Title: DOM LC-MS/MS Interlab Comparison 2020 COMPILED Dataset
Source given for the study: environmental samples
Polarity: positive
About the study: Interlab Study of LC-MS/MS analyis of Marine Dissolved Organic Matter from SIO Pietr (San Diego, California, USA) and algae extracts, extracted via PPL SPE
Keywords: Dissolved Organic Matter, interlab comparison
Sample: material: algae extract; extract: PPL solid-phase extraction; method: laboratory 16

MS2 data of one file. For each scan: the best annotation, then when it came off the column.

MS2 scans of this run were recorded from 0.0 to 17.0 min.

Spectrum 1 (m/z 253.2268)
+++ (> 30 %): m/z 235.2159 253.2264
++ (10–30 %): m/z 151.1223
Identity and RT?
Likely formula C15H28N2O ([M+H]+, ion C15H29N2O+). Confidence 0.95. Eluted at 7.08 min.
Peaks:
- m/z 151.1223 C9H15N2+ loss of C6H14O
- m/z 235.2159 C15H27N2+ loss of H2O
- m/z 253.2264 precursor

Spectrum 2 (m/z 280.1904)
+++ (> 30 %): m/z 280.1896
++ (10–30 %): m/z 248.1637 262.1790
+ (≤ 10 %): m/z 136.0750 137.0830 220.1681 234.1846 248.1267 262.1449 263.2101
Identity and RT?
Likely formula C16H25NO3 ([M+H]+, ion C16H26NO3+). Confidence 0.90. Eluted at 6.55 min.
Peaks:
- m/z 220.1681 C14H22NO+ loss of C2H4O2
- m/z 234.1846 C15H24NO+ loss of CH2O2
- m/z 248.1637 C15H22NO2+ loss of CH4O
- m/z 262.1790 C16H24NO2+ loss of H2O
- m/z 280.1896 precursor

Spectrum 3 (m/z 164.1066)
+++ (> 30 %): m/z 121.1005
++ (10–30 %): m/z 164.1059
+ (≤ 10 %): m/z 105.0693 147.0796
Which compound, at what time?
Composition C10H14NO+; not identified further. Class: Benzene and substituted derivatives. Confidence 1.00. Eluted at 6.46 min.
Peaks:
- m/z 121.1005 C9H13+ loss of HNCO
- m/z 147.0796 C10H11O+ loss of NH3
- m/z 164.1059 precursor

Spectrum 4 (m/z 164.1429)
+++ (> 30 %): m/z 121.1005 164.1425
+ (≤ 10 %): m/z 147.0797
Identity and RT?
Composition C11H18N+; not identified further. Confidence 1.00. Eluted at 6.47 min.
Peaks:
- m/z 121.1005 C9H13+ loss of C2H5N
- m/z 164.1425 precursor

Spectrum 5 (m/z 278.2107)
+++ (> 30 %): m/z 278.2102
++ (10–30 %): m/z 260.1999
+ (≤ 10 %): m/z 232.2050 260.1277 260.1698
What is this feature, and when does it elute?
Composition C17H28NO2+; not identified further. Confidence 0.99. Eluted at 6.87 min.
Candidates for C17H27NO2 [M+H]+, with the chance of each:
- CC1CC2CC(=O)C3CCCN4CCCCC23C4(O)C1 (0.06)
- 2-(methylamino)-5-(4-pentylphenyl)pent-4-ene-1,3-diol, CCCCCc1ccc(C=CC(O)C(CO)NC)cc1 (0.04)
- other (0.90)
Peaks:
- m/z 232.2050 C16H26N+ loss of CH2O2
- m/z 260.1999 C17H26NO+ loss of H2O
- m/z 278.2102 precursor

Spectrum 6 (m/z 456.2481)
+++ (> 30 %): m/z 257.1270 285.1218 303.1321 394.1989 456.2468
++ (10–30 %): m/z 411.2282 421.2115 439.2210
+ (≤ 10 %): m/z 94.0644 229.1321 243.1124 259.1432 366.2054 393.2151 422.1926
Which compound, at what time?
Composition C25H34N3O5+; not identified further. Confidence 0.99. Eluted at 6.50 min.
Peaks:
- m/z 94.0644 C6H8N+
- m/z 243.1124 C14H15N2O2+
- m/z 257.1270 C15H17N2O2+ loss of C10H17NO3
- m/z 285.1218 C16H17N2O3+ loss of C9H17NO2
- m/z 303.1321 C16H19N2O4+ loss of C9H15NO
- m/z 394.1989 C24H28NO4+ loss of CH6N2O
- m/z 411.2282 C24H31N2O4+ loss of CH3NO
- m/z 421.2115 C25H29N2O4+ loss of H2O + NH3
- m/z 439.2210 C25H31N2O5+ loss of NH3
- m/z 456.2468 precursor

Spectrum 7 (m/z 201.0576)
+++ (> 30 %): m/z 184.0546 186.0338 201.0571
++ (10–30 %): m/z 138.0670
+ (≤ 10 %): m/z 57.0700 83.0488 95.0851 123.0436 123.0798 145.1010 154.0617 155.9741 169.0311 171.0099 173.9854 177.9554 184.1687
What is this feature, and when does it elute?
Likely formula C9H12O3S ([M+H]+, ion C9H13O3S+). Confidence 0.96. Eluted at 6.18 min.
Candidates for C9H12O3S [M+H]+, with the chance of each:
- 1,4-dimethoxy-2-methylsulfinylbenzene, COc1ccc(OC)c(S(C)=O)c1 (0.06)
- 1,2-dimethoxy-4-methylsulfinylbenzene, COc1ccc(S(C)=O)cc1OC (0.06)
- other (0.88)
Peaks:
- m/z 57.0700 C4H9+ loss of C5H4O3S
- m/z 95.0851 C7H11+ loss of C2H2O3S
- m/z 123.0436 C7H7O2+ loss of C2H6OS
- m/z 123.0798 C8H11O+ loss of CH2O2S
- m/z 138.0670 C8H10O2+•
- m/z 169.0311 C8H9O2S+ loss of CH4O
- m/z 171.0099 C7H7O3S+ loss of C2H6
- m/z 184.0546 C9H12O2S+•
- m/z 186.0338 C8H10O3S+•
- m/z 201.0571 precursor

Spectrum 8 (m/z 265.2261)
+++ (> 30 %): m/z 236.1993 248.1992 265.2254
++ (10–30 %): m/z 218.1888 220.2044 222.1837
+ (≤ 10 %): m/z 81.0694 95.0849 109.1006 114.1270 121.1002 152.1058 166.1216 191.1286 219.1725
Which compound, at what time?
Composition C16H29N2O+; not identified further. Confidence 0.94. Eluted at 6.20 min.
Peaks:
- m/z 81.0694 C6H9+ loss of C10H20N2O
- m/z 95.0849 C7H11+ loss of C9H18N2O
- m/z 166.1216 C10H16NO+ loss of C6H13N
- m/z 218.1888 C15H24N+ loss of CH5NO
- m/z 220.2044 C15H26N+ loss of CH3NO
- m/z 222.1837 C14H24NO+ loss of C2H5N
- m/z 236.1993 C15H26NO+ loss of CH3N
- m/z 248.1992 C16H26NO+ loss of NH3
- m/z 265.2254 precursor

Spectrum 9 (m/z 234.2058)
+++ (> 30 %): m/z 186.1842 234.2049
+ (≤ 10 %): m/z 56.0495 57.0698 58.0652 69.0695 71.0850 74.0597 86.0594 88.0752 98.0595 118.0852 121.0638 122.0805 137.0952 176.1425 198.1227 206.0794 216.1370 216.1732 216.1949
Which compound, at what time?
Composition C12H28NO3+; not identified further. Class: Organonitrogen compounds. Confidence 0.99. Eluted at 6.44 min.
Peaks:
- m/z 56.0495 C3H6N+ loss of C9H22O3
- m/z 57.0698 C4H9+ loss of C8H19NO3
- m/z 58.0652 C3H8N+ loss of C9H20O3
- m/z 71.0850 C5H11+ loss of C7H17NO3
- m/z 74.0597 C3H8NO+ loss of C9H20O2
- m/z 86.0594 C4H8NO+ loss of C8H20O2
- m/z 88.0752 C4H10NO+ loss of C8H18O2
- m/z 98.0595 C5H8NO+ loss of C7H20O2
- m/z 118.0852 C5H12NO2+ loss of C7H16O
- m/z 122.0805 C4H12NO3+ loss of C8H16
- m/z 186.1842 C11H24NO+ loss of CH4O2
- m/z 216.1949 C12H26NO2+ loss of H2O
- m/z 234.2049 precursor

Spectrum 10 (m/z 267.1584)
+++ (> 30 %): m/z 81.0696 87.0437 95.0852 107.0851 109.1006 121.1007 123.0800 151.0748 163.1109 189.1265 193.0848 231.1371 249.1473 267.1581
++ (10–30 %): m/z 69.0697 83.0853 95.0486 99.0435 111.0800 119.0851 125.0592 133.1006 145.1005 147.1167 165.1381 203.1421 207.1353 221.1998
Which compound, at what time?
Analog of Walleminone (C=C1CC(O)C(O)C(C)C(=O)CC2C1CC2(C)C); mass difference +13.9793, +O -H2. 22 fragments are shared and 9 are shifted. Likely C15H22O4, observed as [M+H]+. Treat the relationship as a lead only. Eluted at 6.87 min.
Peaks:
- m/z 69.0697 C5H9+ loss of C10H14O4
- m/z 81.0696 C6H9+ loss of C9H14O4
- m/z 83.0853 C6H11+ loss of C9H12O4
- m/z 95.0486 C6H7O+ loss of C9H16O3
- m/z 95.0852 C7H11+ loss of C8H12O4
- m/z 99.0435 C5H7O2+ loss of C10H16O2
- m/z 107.0851 C8H11+ loss of C7H12O4
- m/z 109.1006 C8H13+ loss of C7H10O4
- m/z 111.0800 C7H11O+ loss of C8H12O3
- m/z 119.0851 C9H11+ loss of C6H12O4
- m/z 121.1007 C9H13+ loss of C6H10O4
- m/z 123.0800 C8H11O+ loss of C7H12O3
- m/z 125.0592 C7H9O2+ loss of C8H14O2
- m/z 133.1006 C10H13+ loss of C5H10O4
- m/z 145.1005 C11H13+ loss of C4H10O4
- m/z 147.1167 C11H15+ loss of C4H8O4
- m/z 151.0748 C9H11O2+ loss of C6H12O2
- m/z 163.1109 C11H15O+ loss of C4H8O3
- m/z 189.1265 C13H17O+ loss of C2H6O3
- m/z 193.0848 C11H13O3+ loss of C4H10O
- m/z 203.1421 C14H19O+ loss of CH2O2 + H2O
- m/z 231.1371 C15H19O2+ loss of 2 H2O
- m/z 249.1473 C15H21O3+ loss of H2O
- m/z 267.1581 precursor

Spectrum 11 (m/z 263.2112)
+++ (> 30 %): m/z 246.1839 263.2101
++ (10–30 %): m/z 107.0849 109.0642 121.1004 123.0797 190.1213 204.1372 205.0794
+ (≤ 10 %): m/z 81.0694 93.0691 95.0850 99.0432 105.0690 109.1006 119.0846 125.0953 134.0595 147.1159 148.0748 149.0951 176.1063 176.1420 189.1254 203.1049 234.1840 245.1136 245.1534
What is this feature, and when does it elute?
Composition C16H27N2O+; not identified further. Confidence 0.94. Eluted at 6.72 min.
Peaks:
- m/z 81.0694 C6H9+ loss of C10H18N2O
- m/z 93.0691 C7H9+ loss of C9H18N2O
- m/z 95.0850 C7H11+ loss of C9H16N2O
- m/z 105.0690 C8H9+ loss of C8H18N2O
- m/z 107.0849 C8H11+ loss of C8H16N2O
- m/z 109.0642 C7H9O+ loss of C9H18N2
- m/z 109.1006 C8H13+ loss of C8H14N2O
- m/z 119.0846 C9H11+ loss of C7H16N2O
- m/z 121.1004 C9H13+ loss of C7H14N2O
- m/z 123.0797 C8H11O+ loss of C8H16N2
- m/z 125.0953 C8H13O+ loss of C8H14N2
- m/z 134.0595 C8H8NO+ loss of C8H19N
- m/z 147.1159 C11H15+ loss of C5H12N2O
- m/z 148.0748 C9H10NO+ loss of C7H17N
- m/z 149.0951 C10H13O+ loss of C6H14N2
- m/z 176.1063 C11H14NO+ loss of C5H13N
- m/z 176.1420 C12H18N+ loss of C4H9NO
- m/z 190.1213 C12H16NO+ loss of C4H11N
- m/z 204.1372 C13H18NO+ loss of C3H9N
- m/z 234.1840 C15H24NO+ loss of CH3N
- m/z 246.1839 C16H24NO+ loss of NH3
- m/z 263.2101 precursor

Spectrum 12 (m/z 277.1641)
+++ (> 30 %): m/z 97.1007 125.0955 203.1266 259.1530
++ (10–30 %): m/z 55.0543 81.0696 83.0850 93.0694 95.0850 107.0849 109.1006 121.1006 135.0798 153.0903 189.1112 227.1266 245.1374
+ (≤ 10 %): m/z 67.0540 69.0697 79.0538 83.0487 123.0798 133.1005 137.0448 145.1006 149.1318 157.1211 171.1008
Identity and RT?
Likely formula C13H24O6 ([M+H]+, ion C13H25O6+). Confidence 0.98. Eluted at 6.97 min.
Candidates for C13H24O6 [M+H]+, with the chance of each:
- 9-O-(2,3-dihydroxypropyl) 1-O-methyl nonanedioate, COC(=O)CCCCCCCC(=O)OCC(O)CO (in silico) (0.14)
- other (0.86)
Peaks:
- m/z 55.0543 C4H7+
- m/z 67.0540 C5H7+
- m/z 69.0697 C5H9+
- m/z 79.0538 C6H7+ loss of C7H18O6
- m/z 81.0696 C6H9+ loss of C7H16O6
- m/z 83.0487 C5H7O+ loss of C8H18O5
- m/z 83.0850 C6H11+ loss of C7H14O6
- m/z 93.0694 C7H9+ loss of C6H16O6
- m/z 95.0850 C7H11+ loss of C6H14O6
- m/z 97.1007 C7H13+ loss of C6H12O6
- m/z 107.0849 C8H11+ loss of C5H14O6
- m/z 109.1006 C8H13+ loss of C5H12O6
- m/z 121.1006 C9H13+ loss of C4H12O6
- m/z 123.0798 C8H11O+ loss of C5H14O5
- m/z 125.0955 C8H13O+ loss of C5H12O5
- m/z 133.1005 C10H13+ loss of C3H12O6
- m/z 135.0798 C9H11O+ loss of C4H14O5
- m/z 137.0448 C4H9O5+ loss of C9H16O
- m/z 145.1006 C11H13+ loss of C2H12O6
- m/z 149.1318 C11H17+ loss of C2H8O6
- m/z 157.1211 C9H17O2+ loss of C4H8O4
- m/z 171.1008 C9H15O3+ loss of C4H10O3
- m/z 189.1112 C9H17O4+ loss of C4H8O2
- m/z 203.1266 C10H19O4+ loss of C3H6O2
- m/z 227.1266 C12H19O4+ loss of CH6O2
- m/z 245.1374 C12H21O5+ loss of CH4O
- m/z 259.1530 C13H23O5+ loss of H2O

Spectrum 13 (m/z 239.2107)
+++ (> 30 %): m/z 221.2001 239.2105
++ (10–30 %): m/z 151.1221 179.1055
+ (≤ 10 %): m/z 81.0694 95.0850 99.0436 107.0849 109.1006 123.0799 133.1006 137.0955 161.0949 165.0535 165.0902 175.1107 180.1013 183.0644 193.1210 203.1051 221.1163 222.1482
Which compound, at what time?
Likely formula C14H26N2O ([M+H]+, ion C14H27N2O+). Confidence 0.91. Eluted at 6.33 min.
Peaks:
- m/z 95.0850 C7H11+ loss of C7H16N2O
- m/z 123.0799 C8H11O+ loss of C6H16N2
- m/z 137.0955 C9H13O+ loss of C5H14N2
- m/z 151.1221 C9H15N2+ loss of C5H12O
- m/z 221.2001 C14H25N2+ loss of H2O
- m/z 239.2105 precursor

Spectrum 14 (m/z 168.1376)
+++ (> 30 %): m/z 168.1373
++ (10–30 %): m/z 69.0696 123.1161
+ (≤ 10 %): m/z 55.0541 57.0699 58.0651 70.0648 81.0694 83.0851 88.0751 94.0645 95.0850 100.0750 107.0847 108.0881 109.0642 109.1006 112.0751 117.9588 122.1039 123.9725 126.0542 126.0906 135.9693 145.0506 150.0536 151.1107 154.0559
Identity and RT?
Composition C10H18NO+; not identified further. Confidence 1.00. Eluted at 6.65 min.
Peaks:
- m/z 55.0541 C4H7+ loss of C6H11NO
- m/z 57.0699 C4H9+ loss of C6H9NO
- m/z 58.0651 C3H8N+ loss of C7H10O
- m/z 69.0696 C5H9+ loss of C5H9NO
- m/z 70.0648 C4H8N+ loss of C6H10O
- m/z 81.0694 C6H9+ loss of C4H9NO
- m/z 83.0851 C6H11+ loss of C4H7NO
- m/z 88.0751 C4H10NO+ loss of C6H8
- m/z 94.0645 C6H8N+ loss of C4H10O
- m/z 95.0850 C7H11+ loss of C3H7NO
- m/z 100.0750 C5H10NO+ loss of C5H8
- m/z 107.0847 C8H11+ loss of C2H7NO
- m/z 109.0642 C7H9O+ loss of C3H9N
- m/z 109.1006 C8H13+ loss of C2H5NO
- m/z 112.0751 C6H10NO+ loss of C4H8
- m/z 123.1161 C9H15+ loss of CH3NO
- m/z 126.0906 C7H12NO+ loss of C3H6
- m/z 151.1107 C10H15O+ loss of NH3
- m/z 168.1373 precursor

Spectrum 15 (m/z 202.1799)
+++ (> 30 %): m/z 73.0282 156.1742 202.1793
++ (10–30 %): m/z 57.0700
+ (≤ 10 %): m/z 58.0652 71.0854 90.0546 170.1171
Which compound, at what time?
Likely formula C11H23NO2 ([M+H]+, ion C11H24NO2+). Confidence 0.99. Eluted at 6.53 min.
Candidates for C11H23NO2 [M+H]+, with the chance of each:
- 2-(octylamino)ethyl formate, CCCCCCCCNCCOC=O (0.23)
- other (0.77)
Peaks:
- m/z 57.0700 C4H9+ loss of C7H15NO2
- m/z 58.0652 C3H8N+ loss of C8H16O2
- m/z 71.0854 C5H11+ loss of C6H13NO2
- m/z 73.0282 C3H5O2+ loss of C8H19N
- m/z 90.0546 C3H8NO2+ loss of C8H16
- m/z 156.1742 C10H22N+ loss of CH2O2
- m/z 202.1793 precursor

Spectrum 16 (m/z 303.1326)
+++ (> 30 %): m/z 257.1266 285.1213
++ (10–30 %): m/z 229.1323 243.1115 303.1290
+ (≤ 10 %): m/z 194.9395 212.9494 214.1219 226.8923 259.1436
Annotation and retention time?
Likely formula C16H18N2O4 ([M+H]+, ion C16H19N2O4+). Confidence 0.91. Eluted at 6.39 min.
Candidates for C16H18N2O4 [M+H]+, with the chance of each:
- C=CC1=C(C)C(=CC2=C(C)C(CCC(=O)O)C(=O)N2)NC1=O (0.10)
- CCC1=C(C)C(=O)NC1=CC1=NC(=O)C(CCC(=O)O)=C1C (in silico) (0.07)
- other (0.83)
Peaks:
- m/z 229.1323 C14H17N2O+ loss of C2H2O3
- m/z 243.1115 C14H15N2O2+ loss of C2H4O2
- m/z 257.1266 C15H17N2O2+ loss of CH2O2
- m/z 285.1213 C16H17N2O3+ loss of H2O

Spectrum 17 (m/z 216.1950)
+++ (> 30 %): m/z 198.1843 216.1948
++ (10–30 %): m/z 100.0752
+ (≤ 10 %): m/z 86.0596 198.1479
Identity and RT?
Likely formula C12H25NO2 ([M+H]+, ion C12H26NO2+). Confidence 0.97. Eluted at 6.42 min.
Peaks:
- m/z 86.0596 C4H8NO+ loss of C8H18O
- m/z 100.0752 C5H10NO+ loss of C7H16O
- m/z 198.1843 C12H24NO+ loss of H2O
- m/z 216.1948 precursor
